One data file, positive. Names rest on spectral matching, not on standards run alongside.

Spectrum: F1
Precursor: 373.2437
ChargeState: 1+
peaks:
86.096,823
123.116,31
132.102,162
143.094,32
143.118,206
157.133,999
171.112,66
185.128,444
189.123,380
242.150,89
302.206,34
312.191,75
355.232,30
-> Likely formula C17H32N4O5 ([M+H]+, ion C17H33N4O5+). Likely class: Polypeptides. Confidence 0.99. RT = 133 s.
Peaks:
86.096 C5H12N+
132.102 C6H14NO2+
143.118 C7H15N2O+
157.133 C8H17N2O+
171.112 C8H15N2O2+
185.128 C9H17N2O2+
189.123 C8H17N2O3+
242.150 C11H20N3O3+
312.191 C15H26N3O4+

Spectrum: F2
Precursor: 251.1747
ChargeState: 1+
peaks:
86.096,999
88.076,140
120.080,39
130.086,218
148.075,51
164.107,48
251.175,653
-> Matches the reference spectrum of Lidocaine-N-Oxide. Formula C14H22N2O2, ion [M+H]+, structure CC[N+]([O-])(CC)CC(=O)Nc1c(C)cccc1C. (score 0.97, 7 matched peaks). RT = 134 s.
Peaks:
86.096 C5H12N+
88.076 C4H10NO+
120.080 C8H10N+
130.086 C6H12NO2+
148.075 C9H10NO+
164.107 C10H14NO+
251.175 precursor

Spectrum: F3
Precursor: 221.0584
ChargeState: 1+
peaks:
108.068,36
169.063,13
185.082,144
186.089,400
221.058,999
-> Likely formula C10H9ClN4 ([M+H]+, ion C10H10ClN4+). Confidence 0.98. RT = 135 s.
Peaks:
185.082 C10H9N4+
186.089 C10H10N4+•
221.058 precursor
Possible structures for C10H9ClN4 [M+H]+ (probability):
4-N-(6-chloropyridazin-3-yl)benzene-1,4-diamine, Nc1ccc(Nc2ccc(Cl)nn2)cc1 0.23
4-N-(5-chloropyrimidin-2-yl)benzene-1,4-diamine, Nc1ccc(Nc2ncc(Cl)cn2)cc1 0.04
Nc1ccc(Nc2nccc(Cl)n2)cc1 (in silico) 0.03
something else 0.70

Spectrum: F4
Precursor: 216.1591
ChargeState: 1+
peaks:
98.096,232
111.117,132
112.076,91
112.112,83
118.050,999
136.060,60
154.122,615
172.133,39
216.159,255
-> Likely formula C11H21NO3 ([M+H]+, ion C11H22NO3+). Confidence 0.97. RT = 138 s.
Peaks:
98.096 C6H12N+
111.117 C8H15+
112.076 C6H10NO+
112.112 C7H14N+
118.050 C4H8NO3+
154.122 C9H16NO+
216.159 precursor

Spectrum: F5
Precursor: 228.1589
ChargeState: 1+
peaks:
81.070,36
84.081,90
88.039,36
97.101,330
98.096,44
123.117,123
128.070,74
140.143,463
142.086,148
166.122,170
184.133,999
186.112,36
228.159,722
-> The ion is C12H22NO3+. Confidence 0.99. RT = 138 s.
Peaks:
84.081 C5H10N+
97.101 C7H13+
98.096 C6H12N+
123.117 C9H15+
128.070 C6H10NO2+
140.143 C9H18N+
142.086 C7H12NO2+
166.122 C10H16NO+
184.133 C10H18NO2+
228.159 precursor

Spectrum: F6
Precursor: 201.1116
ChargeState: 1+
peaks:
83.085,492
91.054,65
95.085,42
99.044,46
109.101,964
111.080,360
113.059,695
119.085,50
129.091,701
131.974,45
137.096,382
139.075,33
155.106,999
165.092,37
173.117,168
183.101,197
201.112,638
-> The ion is C10H17O4+. Confidence 1.00. RT = 141 s.
Peaks:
83.085 C6H11+
91.054 C7H7+
95.085 C7H11+
99.044 C5H7O2+
109.101 C8H13+
111.080 C7H11O+
113.059 C6H9O2+
119.085 C9H11+
129.091 C7H13O2+
137.096 C9H13O+
155.106 C9H15O2+
173.117 C9H17O3+
183.101 C10H15O3+
201.112 precursor

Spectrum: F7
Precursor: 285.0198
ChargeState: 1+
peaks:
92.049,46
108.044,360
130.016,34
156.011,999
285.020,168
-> Sulfachloropyridazine, C10H9ClN4O2S, [M+H]+, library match (level 2). SMILES Nc1ccc(S(=O)(=O)Nc2ccc(Cl)nn2)cc1. Class: Benzenoids / Benzene and substituted derivatives. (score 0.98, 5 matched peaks). RT = 141 s.
Peaks:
92.049 C6H6N+
108.044 C6H6NO+
130.016 C4H5ClN3+
156.011 C6H6NO2S+
285.020 precursor

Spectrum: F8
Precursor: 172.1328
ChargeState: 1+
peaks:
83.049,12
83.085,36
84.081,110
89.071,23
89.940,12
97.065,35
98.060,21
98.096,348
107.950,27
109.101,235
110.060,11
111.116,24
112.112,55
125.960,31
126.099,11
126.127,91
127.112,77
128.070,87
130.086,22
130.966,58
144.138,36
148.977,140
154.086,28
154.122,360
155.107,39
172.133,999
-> The ion is C9H18NO2+. Confidence 0.97. RT = 142 s.
Peaks:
83.085 C6H11+
84.081 C5H10N+
97.065 C6H9O+
98.060 C5H8NO+
98.096 C6H12N+
109.101 C8H13+
111.116 C8H15+
112.112 C7H14N+
126.127 C8H16N+
127.112 C8H15O+
128.070 C6H10NO2+
130.086 C6H12NO2+
144.138 C8H18NO+
154.122 C9H16NO+
155.107 C9H15O2+
172.133 precursor

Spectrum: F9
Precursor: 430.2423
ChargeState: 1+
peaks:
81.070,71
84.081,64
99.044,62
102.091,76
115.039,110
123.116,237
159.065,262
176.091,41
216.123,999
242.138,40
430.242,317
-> The ion is C21H36NO8+. Likely class: Carboxylic acids and derivatives. Confidence 0.99. RT = 145 s.
Peaks:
81.070 C6H9+
84.081 C5H10N+
99.044 C5H7O2+
102.091 C5H12NO+
115.039 C5H7O3+
123.116 C9H15+
159.065 C7H11O4+
176.091 C7H14NO4+
216.123 C10H18NO4+
242.138 C12H20NO4+
430.242 precursor

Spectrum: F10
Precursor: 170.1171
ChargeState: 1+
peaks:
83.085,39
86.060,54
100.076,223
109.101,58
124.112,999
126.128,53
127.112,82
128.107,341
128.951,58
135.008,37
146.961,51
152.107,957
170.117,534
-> The ion is C9H16NO2+. Confidence 1.00. RT = 146 s.
Peaks:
86.060 C4H8NO+
100.076 C5H10NO+
109.101 C8H13+
124.112 C8H14N+
126.128 C8H16N+
127.112 C8H15O+
128.107 C7H14NO+
152.107 C9H14NO+
170.117 precursor

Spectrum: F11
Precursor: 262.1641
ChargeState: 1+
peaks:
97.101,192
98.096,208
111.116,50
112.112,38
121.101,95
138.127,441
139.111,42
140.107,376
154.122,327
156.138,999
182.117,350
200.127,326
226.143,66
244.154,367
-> The ion is C12H24NO5+. Confidence 1.00. RT = 153 s.
Peaks:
97.101 C7H13+
98.096 C6H12N+
111.116 C8H15+
121.101 C9H13+
138.127 C9H16N+
139.111 C9H15O+
140.107 C8H14NO+
154.122 C9H16NO+
156.138 C9H18NO+
182.117 C10H16NO2+
200.127 C10H18NO3+
226.143 C12H20NO3+
244.154 C12H22NO4+

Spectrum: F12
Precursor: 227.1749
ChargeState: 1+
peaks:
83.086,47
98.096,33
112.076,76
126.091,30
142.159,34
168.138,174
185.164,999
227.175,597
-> Likely formula C12H22N2O2 ([M+H]+, ion C12H23N2O2+). Confidence 0.91. RT = 156 s.
Peaks:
83.086 C6H11+
112.076 C6H10NO+
168.138 C10H18NO+
185.164 C10H21N2O+
227.175 precursor

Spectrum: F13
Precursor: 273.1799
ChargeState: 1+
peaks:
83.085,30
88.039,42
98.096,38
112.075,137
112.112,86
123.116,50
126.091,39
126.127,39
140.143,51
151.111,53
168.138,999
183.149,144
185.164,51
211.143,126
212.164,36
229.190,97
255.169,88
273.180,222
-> The ion is C13H25N2O4+. Confidence 1.00. RT = 159 s.
Peaks:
88.039 C3H6NO2+
112.075 C6H10NO+
112.112 C7H14N+
123.116 C9H15+
140.143 C9H18N+
151.111 C10H15O+
168.138 C10H18NO+
183.149 C10H19N2O+
185.164 C10H21N2O+
211.143 C11H19N2O2+
229.190 C12H25N2O2+
255.169 C13H23N2O3+
273.180 precursor

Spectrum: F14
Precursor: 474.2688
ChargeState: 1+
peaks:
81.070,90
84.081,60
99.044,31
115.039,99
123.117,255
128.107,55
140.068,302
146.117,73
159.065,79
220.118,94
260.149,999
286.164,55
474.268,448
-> Likely formula C23H39NO9 ([M+H]+, ion C23H40NO9+). Likely class: Carboxylic acids and derivatives. Confidence 0.93. RT = 160 s.
Peaks:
81.070 C6H9+
84.081 C5H10N+
115.039 C5H7O3+
123.117 C9H15+
128.107 C7H14NO+
146.117 C7H16NO2+
159.065 C7H11O4+
220.118 C9H18NO5+
260.149 C12H22NO5+
286.164 C14H24NO5+
474.268 precursor
Possible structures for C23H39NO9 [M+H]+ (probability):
COC(=O)CCC(=O)OCCOCCN1C(C)(C)CC(OC(=O)CCC(=O)OC)CC1(C)C (in silico) 0.22
something else 0.78

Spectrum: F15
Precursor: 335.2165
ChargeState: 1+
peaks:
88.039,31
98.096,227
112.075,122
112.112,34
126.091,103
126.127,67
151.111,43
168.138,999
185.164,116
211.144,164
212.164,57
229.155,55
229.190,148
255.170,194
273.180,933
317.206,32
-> Likely formula C15H30N2O6 ([M+H]+, ion C15H31N2O6+). Likely class: Carboxylic acids and derivatives. Confidence 1.00. RT = 161 s.
Peaks:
98.096 C6H12N+
112.075 C6H10NO+
126.091 C7H12NO+
126.127 C8H16N+
151.111 C10H15O+
168.138 C10H18NO+
185.164 C10H21N2O+
212.164 C12H22NO2+
229.155 C11H21N2O3+
229.190 C12H25N2O2+
255.170 C13H23N2O3+
273.180 C13H25N2O4+
Possible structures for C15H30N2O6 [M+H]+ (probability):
CC(CCNC(=O)OCCO)CC(C)(C)CNC(=O)OCCO 0.19
CC(CNC(=O)OCCO)CC(C)(C)CCNC(=O)OCCO 0.11
O=C(NCCCCCCCCCNC(=O)OCCO)OCCO (in silico) 0.04
something else 0.66

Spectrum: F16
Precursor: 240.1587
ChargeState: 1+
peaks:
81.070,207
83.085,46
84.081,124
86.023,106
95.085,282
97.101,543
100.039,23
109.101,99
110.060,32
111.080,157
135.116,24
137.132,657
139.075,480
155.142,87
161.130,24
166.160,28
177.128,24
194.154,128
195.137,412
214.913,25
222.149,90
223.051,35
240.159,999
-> Likely formula C13H21NO3 ([M+H]+, ion C13H22NO3+). Confidence 0.70. RT = 168 s.
Peaks:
81.070 C6H9+
83.085 C6H11+
84.081 C5H10N+
86.023 C3H4NO2+
95.085 C7H11+
97.101 C7H13+
109.101 C8H13+
110.060 C6H8NO+
111.080 C7H11O+
137.132 C10H17+
139.075 C8H11O2+
155.142 C10H19O+
194.154 C12H20NO+
195.137 C12H19O2+
222.149 C13H20NO2+
240.159 precursor

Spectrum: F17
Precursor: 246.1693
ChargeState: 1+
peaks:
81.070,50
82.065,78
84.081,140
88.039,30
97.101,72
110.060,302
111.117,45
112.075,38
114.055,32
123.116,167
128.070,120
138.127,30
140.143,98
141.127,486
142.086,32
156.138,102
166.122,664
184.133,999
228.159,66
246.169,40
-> The ion is C12H24NO4+. Confidence 1.00. RT = 169 s.
Peaks:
81.070 C6H9+
82.065 C5H8N+
84.081 C5H10N+
97.101 C7H13+
110.060 C6H8NO+
111.117 C8H15+
123.116 C9H15+
128.070 C6H10NO2+
140.143 C9H18N+
141.127 C9H17O+
156.138 C9H18NO+
166.122 C10H16NO+
184.133 C10H18NO2+
228.159 C12H22NO3+
246.169 precursor

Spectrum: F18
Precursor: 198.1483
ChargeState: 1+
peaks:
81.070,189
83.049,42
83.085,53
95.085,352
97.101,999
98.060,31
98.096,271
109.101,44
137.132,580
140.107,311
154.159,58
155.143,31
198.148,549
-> The ion is C11H20NO2+. Confidence 0.99. RT = 175 s.
Peaks:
81.070 C6H9+
83.049 C5H7O+
83.085 C6H11+
95.085 C7H11+
97.101 C7H13+
98.096 C6H12N+
109.101 C8H13+
137.132 C10H17+
140.107 C8H14NO+
154.159 C10H20N+
198.148 precursor

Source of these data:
Source: Homo sapiens
Instrument: Q Exactive
Sample: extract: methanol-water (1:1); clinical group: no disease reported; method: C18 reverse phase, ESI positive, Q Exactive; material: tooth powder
Title: phase2 1000 teeth
Tags: Teeth, Stains
